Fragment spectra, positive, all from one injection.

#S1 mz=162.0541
50.014, 31; 51.022, 19 <C4H3+>; 53.038, 21 <C4H5+>; 61.007, 11; 62.016, 27; 63.022, 100 <C5H3+ (loss of C4H5NO2)>; 64.027, 18; 77.040, 14; 89.036, 28; 104.051, 11 <C7H6N+ (loss of C2H2O2)>
Annotation?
Composition C9H8NO2+; not identified further. tR 56 s.

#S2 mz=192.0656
50.015, 11; 51.023, 100 <C4H3+>; 52.025, 8; 55.017, 7 <C3H3O+>; 65.039, 51 <C5H5+>; 70.065, 12; 72.938, 12; 77.038, 18 <C6H5+>; 91.055, 20 <C7H7+>; 118.068, 9
Which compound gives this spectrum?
Composition C10H10NO3+; not identified further. tR 61 s.

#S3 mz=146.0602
50.015, 43; 51.023, 100 <C4H3+ (loss of C5H5NO)>; 52.026, 7; 53.040, 5; 57.932, 3; 62.017, 4; 63.022, 5 <C5H3+ (loss of C4H5NO)>; 64.017, 11 <C4H2N+ (loss of C5H6O)>; 75.023, 4; 77.035, 5
What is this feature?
Composition C9H8NO+; not identified further. tR 60 s.

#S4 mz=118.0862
51.942, 2; 56.048, 9; 57.053, 20; 58.065, 100 <C3H8N+ (loss of C2H4O2)>; 60.987, 32
What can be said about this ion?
Composition C5H12NO2+; not identified further. tR 15 s.

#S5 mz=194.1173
51.023, 100 <C4H3+>; 51.940, 24; 55.018, 12 <C3H3O+>; 56.048, 24 <C3H6N+>; 63.022, 41 <C5H3+>; 63.941, 31; 77.038, 52 <C6H5+>; 89.039, 18 <C7H5+>; 97.930, 13; 114.035, 13
What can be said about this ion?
Likely formula C11H15NO2 ([M+H]+, ion C11H16NO2+). tR 11 s.

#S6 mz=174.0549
51.022, 32 <C4H3+>; 54.035, 53 <C3H4N+>; 55.018, 41 <C3H3O+>; 63.021, 4 <C5H3+>; 65.039, 100 <C5H5+>; 69.955, 9; 74.016, 11; 89.037, 26; 99.024, 9; 117.058, 6
What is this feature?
Tentative composition C10H8NO2+. tR 62 s.

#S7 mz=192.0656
50.015, 21; 51.023, 100 <C4H3+>; 52.027, 7; 55.017, 8 <C3H3O+>; 63.022, 9 <C5H3+>; 65.037, 17 <C5H5+>; 77.040, 23 <C6H5+>; 78.041, 13; 89.037, 14 <C7H5+>; 93.056, 9
What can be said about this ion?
Composition C10H10NO3+; not identified further. tR 61 s.

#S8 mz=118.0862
55.936, 11; 56.048, 78 <C3H6N+ (loss of C2H6O2)>; 58.065, 100 <C3H8N+ (loss of C2H4O2)>; 71.930, 32; 88.991, 4
Which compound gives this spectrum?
Composition C5H12NO2+; not identified further. tR 10 s.

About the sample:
Organism or sample type: Antarctic bacteria
Instrument: Agilent QTOF
Study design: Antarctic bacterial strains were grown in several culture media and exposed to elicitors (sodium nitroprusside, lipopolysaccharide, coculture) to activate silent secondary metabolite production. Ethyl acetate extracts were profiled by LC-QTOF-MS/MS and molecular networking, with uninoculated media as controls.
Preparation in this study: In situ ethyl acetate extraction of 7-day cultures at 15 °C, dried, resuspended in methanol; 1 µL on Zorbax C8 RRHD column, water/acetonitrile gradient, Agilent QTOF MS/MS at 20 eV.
Medium: ES
Treatment: lipopolysaccharide (LPS)
Title: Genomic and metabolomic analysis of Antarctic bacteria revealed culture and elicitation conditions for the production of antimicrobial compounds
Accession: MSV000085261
